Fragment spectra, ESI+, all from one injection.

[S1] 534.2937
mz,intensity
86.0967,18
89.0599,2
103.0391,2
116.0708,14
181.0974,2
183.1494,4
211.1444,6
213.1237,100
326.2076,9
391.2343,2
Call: C26H40N5O7+; most likely C26H39N5O7 as [M+H]+. No structure assigned. (p = 0.92). Elutes at 2.3 min.
Peak formulas, by exact mass: 326.2076: C16H28N3O4+; 213.1237: C10H17N2O3+; 211.1444: C11H19N2O2+; 116.0708: C5H10NO2+; 86.0967: C5H12N+

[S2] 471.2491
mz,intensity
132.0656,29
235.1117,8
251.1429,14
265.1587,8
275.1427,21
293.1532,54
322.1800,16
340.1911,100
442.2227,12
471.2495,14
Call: Ion formula C26H35N2O6+; adduct and structure open. Another ion of the same compound would help confirm this. (p = 0.95). Elutes at 2.5 min.
Peak formulas, by exact mass: 471.2495: C26H35N2O6+ precursor; 442.2227: C25H32NO6+ loss of CH3N; 340.1911: C21H26NO3+ loss of C5H9NO3; 322.1800: C21H24NO2+ loss of C5H11NO4; 293.1532: C20H21O2+ loss of C6H14N2O4; 275.1427: C20H19O+ loss of C6H16N2O5; 265.1587: C19H21O+; 251.1429: C18H19O+; 235.1117: C17H15O+; 132.0656: C5H10NO3+

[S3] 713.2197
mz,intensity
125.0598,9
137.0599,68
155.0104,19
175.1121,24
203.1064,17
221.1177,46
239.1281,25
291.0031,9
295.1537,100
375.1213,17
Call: Level 4: C25H46O19P2 | [M+H]+. Elutes at 2.1 min.
Peak formulas, by exact mass: 295.1537: C16H23O5+; 291.0031: C6H13O9P2+; 239.1281: C13H19O4+; 221.1177: C13H17O3+; 203.1064: C13H15O2+; 175.1121: C12H15O+; 155.0104: C3H8O5P+; 137.0599: C8H9O2+; 125.0598: C7H9O2+

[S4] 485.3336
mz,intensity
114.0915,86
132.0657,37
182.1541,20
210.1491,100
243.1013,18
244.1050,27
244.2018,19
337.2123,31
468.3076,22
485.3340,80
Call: C24H45N4O6+; most likely C24H44N4O6 as [M+H]+. No structure assigned. Class: Fatty Acyls. (p = 0.95). Elutes at 2.4 min.
Peak formulas, by exact mass: 485.3340: C24H45N4O6+ precursor; 468.3076: C24H42N3O6+ loss of NH3; 337.2123: C18H29N2O4+ loss of C6H16N2O2; 244.2018: C12H26N3O2+; 244.1050: C10H16N2O5+•; 243.1013: C15H15O3+; 210.1491: C12H20NO2+; 182.1541: C11H20NO+; 132.0657: C5H10NO3+; 114.0915: C6H12NO+

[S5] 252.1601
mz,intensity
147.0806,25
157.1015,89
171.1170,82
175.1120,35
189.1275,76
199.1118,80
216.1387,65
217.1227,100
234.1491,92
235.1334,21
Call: C14H22NO3+; most likely C14H21NO3 as [M+H]+. No structure assigned. (p = 0.84). Elutes at 2.0 min.
Peak formulas, by exact mass: 235.1334: C14H19O3+ loss of NH3; 234.1491: C14H20NO2+ loss of H2O; 217.1227: C14H17O2+ loss of H2O + NH3; 216.1387: C14H18NO+ loss of 2 H2O; 199.1118: C14H15O+ loss of 2 H2O + NH3; 189.1275: C13H17O+ loss of CH5NO2; 175.1120: C12H15O+ loss of C2H7NO2; 171.1170: C13H15+ loss of CH7NO3; 157.1015: C12H13+ loss of C2H9NO3; 147.0806: C10H11O+ loss of C4H11NO2

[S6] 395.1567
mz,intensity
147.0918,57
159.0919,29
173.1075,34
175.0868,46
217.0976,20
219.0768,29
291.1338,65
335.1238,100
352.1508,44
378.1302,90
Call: Ion formula C17H23N4O7+; adduct and structure open. (p = 0.93). Elutes at 2.4 min.
Peak formulas, by exact mass: 378.1302: C17H20N3O7+ loss of NH3; 352.1508: C16H22N3O6+ loss of HNCO; 335.1238: C16H19N2O6+ loss of CH4N2O; 291.1338: C15H19N2O4+ loss of C2H4N2O3; 219.0768: C11H11N2O3+ loss of C6H12N2O4; 217.0976: C12H13N2O2+ loss of C5H10N2O5; 175.0868: C10H11N2O+; 173.1075: C11H13N2+; 159.0919: C10H11N2+; 147.0918: C9H11N2+

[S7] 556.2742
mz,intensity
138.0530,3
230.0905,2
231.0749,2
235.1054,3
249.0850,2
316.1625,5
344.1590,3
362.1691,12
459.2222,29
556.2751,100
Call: C26H39N5NaO7+; most likely C26H39N5O7 as [M+Na]+. No structure assigned. (p = 1.00). Elutes at 2.3 min.
Candidates for C26H39N5O7 [M+Na]+, with the chance of each: CCC(C)C(NC(=O)C1CCCN1C(=O)C1CCC(=O)N1)C(=O)N1CCCC1C(=O)N1CCCC1C(=O)O (in silico) (0.09); CC(C)CC(NC(=O)C1CCCN1C(=O)C1CCC(=O)N1)C(=O)N1CCCC1C(=O)N1CCCC1C(=O)O (in silico) (0.04); something else (0.87)
Peak formulas, by exact mass: 556.2751: C26H39N5NaO7+ precursor; 249.0850: C10H14N2NaO4+; 231.0749: C10H12N2NaO3+; 230.0905: C10H13N3NaO2+; 138.0530: C5H9NNaO2+

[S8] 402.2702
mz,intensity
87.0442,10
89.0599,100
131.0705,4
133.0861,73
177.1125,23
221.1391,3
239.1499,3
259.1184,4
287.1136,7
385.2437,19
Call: C17H40NO9+; most likely C17H36O9 as [M+NH4]+. No structure assigned. Class: Organooxygen compounds. (p = 0.97). Elutes at 2.2 min.
Candidates for C17H36O9 [M+NH4]+, with the chance of each: COCCOCCOCCOCCOCCOCCOCCOCCO (0.23); OCCOCCOCCOCCCOCCOCCOCCOCCO (in silico) (0.06); OCCOCCOCCCOCCOCCOCCOCCOCCO (in silico) (0.03); something else (0.68)
Peak formulas, by exact mass: 385.2437: C17H37O9+ loss of NH3; 177.1125: C8H17O4+; 133.0861: C6H13O3+; 131.0705: C6H11O3+; 89.0599: C4H9O2+; 87.0442: C4H7O2+

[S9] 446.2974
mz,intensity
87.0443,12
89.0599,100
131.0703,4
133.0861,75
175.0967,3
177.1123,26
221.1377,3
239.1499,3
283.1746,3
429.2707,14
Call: C19H44NO10+; most likely C19H40O10 as [M+NH4]+. No structure assigned. Class: Organooxygen compounds. (p = 0.99). Elutes at 2.3 min.
Candidates for C19H40O10 [M+NH4]+, with the chance of each: CC(O)COCCOCCOCCOCCOCCOCCOCCOCCO (0.27); CC(CO)OCCOCCOCCOCCOCCOCCOCCOCCO (in silico) (0.09); nonaethylene glycol monomethyl ether, COCCOCCOCCOCCOCCOCCOCCOCCOCCO (0.07); OCCCOCCOCCOCCOCCOCCOCCOCCOCCO (in silico) (0.04); something else (0.53)
Peak formulas, by exact mass: 429.2707: C19H41O10+ loss of NH3; 177.1123: C8H17O4+; 133.0861: C6H13O3+; 131.0703: C6H11O3+; 89.0599: C4H9O2+; 87.0443: C4H7O2+

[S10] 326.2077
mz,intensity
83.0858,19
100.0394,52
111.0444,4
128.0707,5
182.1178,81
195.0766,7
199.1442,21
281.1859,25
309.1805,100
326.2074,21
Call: Ion formula C16H28N3O4+; adduct and structure open. (p = 0.98). Elutes at 2.2 min.
Peak formulas, by exact mass: 326.2074: C16H28N3O4+ precursor; 309.1805: C16H25N2O4+ loss of NH3; 281.1859: C15H25N2O3+ loss of CH3NO; 199.1442: C10H19N2O2+ loss of C6H9NO2; 195.0766: C9H11N2O3+ loss of C7H17NO; 182.1178: C10H16NO2+ loss of C6H12N2O2; 128.0707: C6H10NO2+ loss of C10H18N2O2; 100.0394: C4H6NO2+; 83.0858: C6H11+

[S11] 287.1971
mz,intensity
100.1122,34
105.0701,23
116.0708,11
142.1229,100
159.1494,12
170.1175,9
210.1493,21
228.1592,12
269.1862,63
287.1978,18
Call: C14H27N2O4+; most likely C14H26N2O4 as [M+H]+. No structure assigned. Class: Fatty Acyls. (p = 0.93). Elutes at 2.1 min.
Candidates for C14H26N2O4 [M+H]+, with the chance of each: CC(=O)NCCCCCCNC(=O)CCCCC(=O)O (in silico) (0.17); something else (0.83)
Peak formulas, by exact mass: 287.1978: C14H27N2O4+ precursor; 269.1862: C14H25N2O3+ loss of H2O; 228.1592: C12H22NO3+ loss of C2H5NO; 210.1493: C12H20NO2+ loss of C2H7NO2; 170.1175: C9H16NO2+ loss of C5H11NO2; 159.1494: C8H19N2O+ loss of C6H8O3; 142.1229: C8H16NO+ loss of C6H11NO3; 116.0708: C5H10NO2+ loss of C9H17NO2; 105.0701: C8H9+ loss of C6H18N2O4; 100.1122: C6H14N+ loss of C8H13NO4

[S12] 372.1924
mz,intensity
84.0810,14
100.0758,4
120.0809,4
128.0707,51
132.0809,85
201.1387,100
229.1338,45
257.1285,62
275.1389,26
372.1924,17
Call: C20H26N3O4+; most likely C20H25N3O4 as [M+H]+. No structure assigned. Class: Carboxylic acids and derivatives. (p = 0.97). Elutes at 2.4 min.
Peak formulas, by exact mass: 372.1924: C20H26N3O4+ precursor; 275.1389: C15H19N2O3+ loss of C5H7NO; 257.1285: C15H17N2O2+ loss of C5H9NO2; 229.1338: C14H17N2O+ loss of C6H9NO3; 201.1387: C13H17N2+ loss of C7H9NO4; 132.0809: C9H10N+; 128.0707: C6H10NO2+; 100.0758: C5H10NO+; 84.0810: C5H10N+

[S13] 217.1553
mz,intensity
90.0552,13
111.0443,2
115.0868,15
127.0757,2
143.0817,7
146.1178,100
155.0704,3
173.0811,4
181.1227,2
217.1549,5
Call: C10H21N2O3+; most likely C10H20N2O3 as [M+H]+. No structure assigned. Class: Carboxylic acids and derivatives. (p = 0.99). Elutes at 2.1 min.
Candidates for C10H20N2O3 [M+H]+, with the chance of each: CCCCOC(=O)C(C)NC(=O)C(C)N (in silico) (0.14); CC(C)COC(=O)C(C)NC(=O)C(C)N (0.10); something else (0.76)
Peak formulas, by exact mass: 217.1549: C10H21N2O3+ precursor; 146.1178: C7H16NO2+ loss of C3H5NO; 143.0817: C6H11N2O2+ loss of C4H10O; 115.0868: C5H11N2O+ loss of C5H10O2; 90.0552: C3H8NO2+ loss of C7H13NO

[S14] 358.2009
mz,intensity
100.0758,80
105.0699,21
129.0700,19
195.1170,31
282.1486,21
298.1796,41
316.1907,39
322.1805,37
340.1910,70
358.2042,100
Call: Ion formula C21H28NO4+; adduct and structure open. Possibly formed in the source. (p = 1.00). Elutes at 2.5 min.
Peak formulas, by exact mass: 358.2042: C21H28NO4+ precursor; 340.1910: C21H26NO3+ loss of H2O; 322.1805: C21H24NO2+ loss of 2 H2O; 316.1907: C19H26NO3+ loss of C2H2O; 298.1796: C19H24NO2+ loss of C2H4O2; 282.1486: C18H20NO2+ loss of C3H8O2; 195.1170: C15H15+ loss of C6H13NO4; 129.0700: C10H9+; 105.0699: C8H9+; 100.0758: C5H10NO+

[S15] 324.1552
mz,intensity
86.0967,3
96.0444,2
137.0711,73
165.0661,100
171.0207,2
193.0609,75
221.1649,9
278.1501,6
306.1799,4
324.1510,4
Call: C15H22N3O5+; most likely C15H21N3O5 as [M+H]+. No structure assigned. (p = 0.80). Elutes at 2.0 min.
Peak formulas, by exact mass: 278.1501: C14H20N3O3+ loss of CH2O2; 221.1649: C13H21N2O+ loss of C2HNO4; 193.0609: C9H9N2O3+ loss of C6H13NO2; 165.0661: C8H9N2O2+ loss of C7H13NO3; 137.0711: C7H9N2O+ loss of C8H13NO4

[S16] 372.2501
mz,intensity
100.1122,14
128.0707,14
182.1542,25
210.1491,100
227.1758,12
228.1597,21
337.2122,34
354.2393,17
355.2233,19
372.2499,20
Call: Ion formula C18H34N3O5+; adduct and structure open. Class: Fatty Acyls. (p = 0.99). Elutes at 2.2 min.
Peak formulas, by exact mass: 372.2499: C18H34N3O5+ precursor; 355.2233: C18H31N2O5+ loss of NH3; 354.2393: C18H32N3O4+ loss of H2O; 337.2122: C18H29N2O4+ loss of H2O + NH3; 228.1597: C12H22NO3+ loss of C6H12N2O2; 227.1758: C12H23N2O2+ loss of C6H11NO3; 210.1491: C12H20NO2+ loss of C6H14N2O3; 182.1542: C11H20NO+ loss of C7H14N2O4; 128.0707: C6H10NO2+; 100.1122: C6H14N+

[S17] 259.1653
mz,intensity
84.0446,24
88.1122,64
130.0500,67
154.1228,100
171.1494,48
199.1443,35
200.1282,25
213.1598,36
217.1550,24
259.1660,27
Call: C12H23N2O4+; most likely C12H22N2O4 as [M+H]+. No structure assigned. Class: Carboxylic acids and derivatives. (p = 0.99). Elutes at 2.3 min.
Candidates for C12H22N2O4 [M+H]+, with the chance of each: CCCCCNC(=O)CCC(NC(C)=O)C(=O)O (in silico) (0.09); CC(=O)NC(CCC(=O)NCCC(C)C)C(=O)O (in silico) (0.04); something else (0.87)
Peak formulas, by exact mass: 259.1660: C12H23N2O4+ precursor; 217.1550: C10H21N2O3+ loss of C2H2O; 213.1598: C11H21N2O2+ loss of CH2O2; 200.1282: C10H18NO3+ loss of C2H5NO; 199.1443: C10H19N2O2+ loss of C2H4O2; 171.1494: C9H19N2O+ loss of C3H4O3; 154.1228: C9H16NO+ loss of C3H7NO3; 130.0500: C5H8NO3+ loss of C7H15NO; 88.1122: C5H14N+ loss of C7H9NO4; 84.0446: C4H6NO+ loss of C8H17NO3

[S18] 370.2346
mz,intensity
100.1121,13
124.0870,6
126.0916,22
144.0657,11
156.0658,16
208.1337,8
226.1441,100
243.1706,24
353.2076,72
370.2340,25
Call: Ion formula C18H32N3O5+; adduct and structure open. (p = 0.91). Elutes at 2.0 min.
Peak formulas, by exact mass: 370.2340: C18H32N3O5+ precursor; 353.2076: C18H29N2O5+ loss of NH3; 243.1706: C12H23N2O3+ loss of C6H9NO2; 226.1441: C12H20NO3+ loss of C6H12N2O2; 208.1337: C12H18NO2+ loss of C6H14N2O3; 156.0658: C7H10NO3+; 144.0657: C6H10NO3+; 126.0916: C7H12NO+; 124.0870: C6H10N3+; 100.1121: C6H14N+

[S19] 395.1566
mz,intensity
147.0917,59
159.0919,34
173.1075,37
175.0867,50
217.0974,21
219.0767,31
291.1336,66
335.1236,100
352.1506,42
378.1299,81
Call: Ion formula C17H23N4O7+; adduct and structure open. (p = 0.93). Elutes at 2.0 min.
Peak formulas, by exact mass: 378.1299: C17H20N3O7+ loss of NH3; 352.1506: C16H22N3O6+ loss of HNCO; 335.1236: C16H19N2O6+ loss of CH4N2O; 291.1336: C15H19N2O4+ loss of C2H4N2O3; 219.0767: C11H11N2O3+ loss of C6H12N2O4; 217.0974: C12H13N2O2+ loss of C5H10N2O5; 175.0867: C10H11N2O+; 173.1075: C11H13N2+; 159.0919: C10H11N2+; 147.0917: C9H11N2+

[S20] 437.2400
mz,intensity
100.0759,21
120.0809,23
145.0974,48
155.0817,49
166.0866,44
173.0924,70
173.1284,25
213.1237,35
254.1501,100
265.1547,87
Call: C21H33N4O6+; most likely C21H32N4O6 as [M+H]+. No structure assigned. (p = 0.99). Elutes at 2.2 min.
Candidates for C21H32N4O6 [M+H]+, with the chance of each: CC(N)C(=O)NC(C(=O)NC(C(=O)NC(Cc1ccccc1)C(=O)O)C(C)C)C(C)O (in silico) (0.19); something else (0.81)
Peak formulas, by exact mass: 265.1547: C14H21N2O3+ loss of C7H12N2O3; 254.1501: C12H20N3O3+ loss of C9H13NO3; 213.1237: C10H17N2O3+; 173.1284: C8H17N2O2+; 173.0924: C7H13N2O3+; 166.0866: C9H12NO2+; 155.0817: C7H11N2O2+; 145.0974: C6H13N2O2+; 120.0809: C8H10N+; 100.0759: C5H10NO+

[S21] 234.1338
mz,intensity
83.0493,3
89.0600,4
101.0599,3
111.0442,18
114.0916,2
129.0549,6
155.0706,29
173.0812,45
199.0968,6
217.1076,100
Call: Ion formula C10H20NO5+; adduct and structure open. (p = 1.00). Elutes at 2.4 min.
Peak formulas, by exact mass: 217.1076: C10H17O5+ loss of NH3; 199.0968: C10H15O4+ loss of H2O + NH3; 173.0812: C8H13O4+ loss of C2H7NO; 155.0706: C8H11O3+ loss of C2H9NO2; 129.0549: C6H9O3+ loss of C4H11NO2; 111.0442: C6H7O2+ loss of C4H13NO3; 89.0600: C4H9O2+ loss of C6H11NO3

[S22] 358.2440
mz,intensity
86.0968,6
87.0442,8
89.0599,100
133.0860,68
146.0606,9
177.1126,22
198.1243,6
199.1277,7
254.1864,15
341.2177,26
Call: C15H36NO8+; most likely C15H32O8 as [M+NH4]+. No structure assigned. Class: Organooxygen compounds. (p = 0.95). Elutes at 2.1 min.
Candidates for C15H32O8 [M+NH4]+, with the chance of each: COCCOCCOCCOCCOCCOCCOCCO (0.30); OCCCOCCOCCOCCOCCOCCOCCO (0.19); CC(O)COCCOCCOCCOCCOCCOCCO (0.17); CC(CO)OCCOCCOCCOCCOCCOCCO (in silico) (0.03); something else (0.31)
Peak formulas, by exact mass: 341.2177: C15H33O8+ loss of NH3; 177.1126: C8H17O4+ loss of C7H19NO4; 133.0860: C6H13O3+; 89.0599: C4H9O2+; 87.0442: C4H7O2+

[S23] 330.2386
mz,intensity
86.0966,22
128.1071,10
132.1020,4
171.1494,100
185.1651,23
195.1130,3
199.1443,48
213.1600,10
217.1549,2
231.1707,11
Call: C16H32N3O4+; most likely C16H31N3O4 as [M+H]+. No structure assigned. (p = 0.95). Elutes at 2.1 min.
Candidates for C16H31N3O4 [M+H]+, with the chance of each: Leu-Val-Val, CC(C)CC(N)C(=O)NC(C(=O)NC(C(=O)O)C(C)C)C(C)C (0.08); Ile-Val-Val, CCC(C)C(N)C(=O)NC(C(=O)NC(C(=O)O)C(C)C)C(C)C (0.04); something else (0.88)
Peak formulas, by exact mass: 231.1707: C11H23N2O3+ loss of C5H9NO; 213.1600: C11H21N2O2+ loss of C5H11NO2; 199.1443: C10H19N2O2+ loss of C6H13NO2; 185.1651: C10H21N2O+ loss of C6H11NO3; 171.1494: C9H19N2O+ loss of C7H13NO3; 132.1020: C6H14NO2+ loss of C10H18N2O2; 128.1071: C7H14NO+; 86.0966: C5H12N+

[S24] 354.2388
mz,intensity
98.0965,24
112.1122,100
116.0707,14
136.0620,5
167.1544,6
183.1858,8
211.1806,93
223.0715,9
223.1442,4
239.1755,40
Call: C18H32N3O4+; most likely C18H31N3O4 as [M+H]+. No structure assigned. (p = 0.96). Elutes at 2.5 min.
Peak formulas, by exact mass: 239.1755: C13H23N2O2+ loss of C5H9NO2; 223.1442: C12H19N2O2+ loss of C6H13NO2; 211.1806: C12H23N2O+ loss of C6H9NO3; 183.1858: C11H23N2+ loss of C7H9NO4; 167.1544: C10H19N2+ loss of C8H13NO4; 116.0707: C5H10NO2+; 112.1122: C7H14N+; 98.0965: C6H12N+

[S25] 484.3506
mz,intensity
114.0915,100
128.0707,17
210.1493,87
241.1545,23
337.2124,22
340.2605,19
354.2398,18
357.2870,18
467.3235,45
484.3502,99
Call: C24H46N5O5+; most likely C24H45N5O5 as [M+H]+. No structure assigned. (p = 0.98). Elutes at 2.2 min.
Peak formulas, by exact mass: 484.3502: C24H46N5O5+ precursor; 467.3235: C24H43N4O5+ loss of NH3; 357.2870: C18H37N4O3+ loss of C6H9NO2; 354.2398: C18H32N3O4+ loss of C6H14N2O; 340.2605: C18H34N3O3+ loss of C6H12N2O2; 337.2124: C18H29N2O4+ loss of C6H17N3O; 241.1545: C12H21N2O3+; 210.1493: C12H20NO2+; 128.0707: C6H10NO2+; 114.0915: C6H12NO+

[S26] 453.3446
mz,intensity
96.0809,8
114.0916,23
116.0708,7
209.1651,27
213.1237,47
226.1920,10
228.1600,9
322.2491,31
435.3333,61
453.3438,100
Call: Ion formula C24H45N4O4+; adduct and structure open. (p = 0.99). Elutes at 2.4 min.
Peak formulas, by exact mass: 453.3438: C24H45N4O4+ precursor; 435.3333: C24H43N4O3+ loss of H2O; 322.2491: C18H32N3O2+ loss of C6H13NO2; 228.1600: C12H22NO3+; 226.1920: C12H24N3O+; 213.1237: C10H17N2O3+; 209.1651: C12H21N2O+; 116.0708: C5H10NO2+; 114.0916: C6H12NO+; 96.0809: C6H10N+

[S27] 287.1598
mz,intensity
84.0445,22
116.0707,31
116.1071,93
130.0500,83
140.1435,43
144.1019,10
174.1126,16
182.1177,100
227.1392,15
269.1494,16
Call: C13H23N2O5+; most likely C13H22N2O5 as [M+H]+. No structure assigned. Class: Carboxylic acids and derivatives. (p = 0.99). Elutes at 2.0 min.
Peak formulas, by exact mass: 269.1494: C13H21N2O4+ loss of H2O; 227.1392: C11H19N2O3+ loss of C2H4O2; 182.1177: C10H16NO2+ loss of C3H7NO3; 174.1126: C8H16NO3+ loss of C5H7NO2; 144.1019: C7H14NO2+ loss of C6H9NO3; 140.1435: C9H18N+ loss of C4H5NO5; 130.0500: C5H8NO3+ loss of C8H15NO2; 116.1071: C6H14NO+ loss of C7H9NO4; 116.0707: C5H10NO2+ loss of C8H13NO3; 84.0445: C4H6NO+

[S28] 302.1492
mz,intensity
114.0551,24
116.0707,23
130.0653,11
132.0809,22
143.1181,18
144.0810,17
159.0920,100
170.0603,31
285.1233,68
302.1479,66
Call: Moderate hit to trp-pro, NC(Cc1c[nH]c2ccccc12)C(=O)N1CCCC1C(=O)O; C16H19N3O3 as [M+H]+. The formula is firmer than the structure. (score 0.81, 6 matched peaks). Elutes at 2.1 min.
Peak formulas, by exact mass: 302.1479: C16H20N3O3+ precursor; 285.1233: C16H17N2O3+ loss of NH3; 170.0603: C11H8NO+ loss of C5H12N2O2; 159.0920: C10H11N2+ loss of C6H9NO3; 144.0810: C10H10N+ loss of C6H10N2O3; 132.0809: C9H10N+ loss of C7H10N2O3

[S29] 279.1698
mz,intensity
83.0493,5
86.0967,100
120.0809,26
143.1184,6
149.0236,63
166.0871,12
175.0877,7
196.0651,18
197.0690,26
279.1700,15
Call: C15H23N2O3+; most likely C15H22N2O3 as [M+H]+. No structure assigned. Class: Carboxylic acids and derivatives. (p = 0.95). Elutes at 2.4 min.
Candidates for C15H22N2O3 [M+H]+, with the chance of each: H-Ile-Phe, CCC(C)C(N)C(=O)NC(Cc1ccccc1)C(=O)O (0.17); H-Leu-Phe-OH, CC(C)CC(N)C(=O)NC(Cc1ccccc1)C(=O)O (0.06); something else (0.77)
Peak formulas, by exact mass: 279.1700: C15H23N2O3+ precursor; 175.0877: C10H11N2O+ loss of C5H12O2; 166.0871: C9H12NO2+ loss of C6H11NO; 149.0236: C8H5O3+ loss of C7H18N2; 143.1184: C7H15N2O+ loss of C8H8O2; 120.0809: C8H10N+ loss of C7H13NO3; 86.0967: C5H12N+ loss of C10H11NO3; 83.0493: C5H7O+ loss of C10H16N2O2

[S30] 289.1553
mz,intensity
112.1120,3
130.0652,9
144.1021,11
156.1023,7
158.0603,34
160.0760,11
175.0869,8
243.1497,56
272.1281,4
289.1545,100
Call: C16H21N2O3+; most likely C16H20N2O3 as [M+H]+. No structure assigned. (p = 0.81). Elutes at 2.2 min.
Peak formulas, by exact mass: 289.1545: C16H21N2O3+ precursor; 272.1281: C16H18NO3+ loss of NH3; 243.1497: C15H19N2O+ loss of CH2O2; 175.0869: C10H11N2O+ loss of C6H10O2; 160.0760: C10H10NO+ loss of C6H11NO2; 158.0603: C10H8NO+ loss of C6H13NO2; 156.1023: C8H14NO2+ loss of C8H7NO; 144.1021: C7H14NO2+ loss of C9H7NO; 130.0652: C9H8N+ loss of C7H13NO3; 112.1120: C7H14N+ loss of C9H7NO3

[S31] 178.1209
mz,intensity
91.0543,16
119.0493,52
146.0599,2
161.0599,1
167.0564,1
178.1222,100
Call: Not annotated. Elutes at 2.0 min.

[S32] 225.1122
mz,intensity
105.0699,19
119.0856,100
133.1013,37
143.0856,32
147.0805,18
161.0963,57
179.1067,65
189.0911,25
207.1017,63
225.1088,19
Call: Ion formula C12H17O4+; adduct and structure open. (p = 1.00). Elutes at 2.5 min.
Peak formulas, by exact mass: 207.1017: C12H15O3+ loss of H2O; 189.0911: C12H13O2+ loss of 2 H2O; 179.1067: C11H15O2+ loss of CH2O2; 161.0963: C11H13O+ loss of CH2O2 + H2O; 147.0805: C10H11O+ loss of C2H6O3; 143.0856: C11H11+ loss of CH6O4; 133.1013: C10H13+ loss of C2H4O4; 119.0856: C9H11+ loss of C3H6O4; 105.0699: C8H9+ loss of C4H8O4

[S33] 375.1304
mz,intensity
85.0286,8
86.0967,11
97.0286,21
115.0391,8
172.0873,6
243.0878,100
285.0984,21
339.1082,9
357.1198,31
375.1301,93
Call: C17H19N4O6+; most likely C17H18N4O6 as [M+H]+. No structure assigned. Class: Pteridines and derivatives. (p = 0.97). Elutes at 2.2 min.
Candidates for C17H18N4O6 [M+H]+, with the chance of each: Cc1cc2nc3c(=O)[nH]c(=O)nc-3n(CC(O)C(O)C(=O)CO)c2cc1C (0.30); Cc1cc2nc3c(=O)[nH]c(=O)nc-3n(CC3OC(O)C(O)C3O)c2cc1C (0.12); something else (0.58)
Peak formulas, by exact mass: 375.1301: C17H19N4O6+ precursor; 357.1198: C17H17N4O5+ loss of H2O; 339.1082: C17H15N4O4+ loss of 2 H2O; 285.0984: C14H13N4O3+ loss of C3H6O3; 243.0878: C12H11N4O2+ loss of C5H8O4; 172.0873: C10H10N3+; 115.0391: C5H7O3+; 97.0286: C5H5O2+; 86.0967: C5H12N+; 85.0286: C4H5O2+

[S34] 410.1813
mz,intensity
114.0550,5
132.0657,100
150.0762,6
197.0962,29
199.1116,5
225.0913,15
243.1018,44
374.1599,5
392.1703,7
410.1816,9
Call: Ion formula probably C20H28NO8+. (p = 0.89). Elutes at 2.3 min.
Peak formulas, by exact mass: 410.1816: C20H28NO8+ precursor; 392.1703: C20H26NO7+ loss of H2O; 374.1599: C20H24NO6+ loss of 2 H2O; 243.1018: C15H15O3+ loss of C5H13NO5; 225.0913: C15H13O2+ loss of C5H15NO6; 199.1116: C14H15O+; 197.0962: C14H13O+; 150.0762: C5H12NO4+

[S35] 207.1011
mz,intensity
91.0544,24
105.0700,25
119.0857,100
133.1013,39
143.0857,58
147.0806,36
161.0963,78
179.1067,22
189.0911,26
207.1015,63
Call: Ion formula C12H15O3+; adduct and structure open. (p = 1.00) Possibly an in-source product of S32. Elutes at 2.5 min.
Peak formulas, by exact mass: 207.1015: C12H15O3+ precursor; 189.0911: C12H13O2+ loss of H2O; 179.1067: C11H15O2+ loss of CO; 161.0963: C11H13O+ loss of CH2O2; 147.0806: C10H11O+ loss of C2H4O2; 143.0857: C11H11+ loss of CH2O2 + H2O; 133.1013: C10H13+ loss of C2H2O3; 119.0857: C9H11+ loss of C3H4O3; 105.0700: C8H9+ loss of C4H6O3; 91.0544: C7H7+ loss of C5H8O3

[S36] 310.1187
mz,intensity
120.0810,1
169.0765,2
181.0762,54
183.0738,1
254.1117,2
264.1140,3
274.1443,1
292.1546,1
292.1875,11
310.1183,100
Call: Ion formula probably C17H16N3O3+. (p = 0.77). Elutes at 2.2 min.
Peak formulas, by exact mass: 310.1183: C17H16N3O3+ precursor; 264.1140: C16H14N3O+ loss of CH2O2; 181.0762: C12H9N2+ loss of C5H7NO3

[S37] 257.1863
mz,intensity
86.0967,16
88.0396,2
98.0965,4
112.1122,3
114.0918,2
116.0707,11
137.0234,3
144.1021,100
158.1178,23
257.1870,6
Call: C13H25N2O3+; most likely C13H24N2O3 as [M+H]+. No structure assigned. Class: Carboxylic acids and derivatives. (p = 0.87). Elutes at 2.0 min.
Peak formulas, by exact mass: 257.1870: C13H25N2O3+ precursor; 158.1178: C8H16NO2+ loss of C5H9NO; 144.1021: C7H14NO2+ loss of C6H11NO; 116.0707: C5H10NO2+ loss of C8H15NO; 98.0965: C6H12N+ loss of C7H13NO3; 86.0967: C5H12N+ loss of C8H13NO3

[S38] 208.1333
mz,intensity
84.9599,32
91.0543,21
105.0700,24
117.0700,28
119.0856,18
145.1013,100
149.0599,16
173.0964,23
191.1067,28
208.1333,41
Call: Ion formula C12H18NO2+; adduct and structure open. (p = 0.99). Elutes at 2.3 min.
Peak formulas, by exact mass: 208.1333: C12H18NO2+ precursor; 191.1067: C12H15O2+ loss of NH3; 173.0964: C12H13O+ loss of H2O + NH3; 149.0599: C9H9O2+ loss of C3H9N; 145.1013: C11H13+ loss of CH5NO2; 119.0856: C9H11+ loss of C3H7NO2; 117.0700: C9H9+ loss of C3H9NO2; 105.0700: C8H9+ loss of C4H9NO2; 91.0543: C7H7+ loss of C5H11NO2

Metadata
Sample origin: Amycolatopsis
MS platform: Q-Exactive
Study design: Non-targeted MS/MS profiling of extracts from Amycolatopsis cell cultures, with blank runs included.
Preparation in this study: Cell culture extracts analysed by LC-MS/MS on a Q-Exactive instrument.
Run details: method: Q-Exactive LC-MS/MS; material: cell culture extract
Study: Amycolatopsis Extracts
Accession: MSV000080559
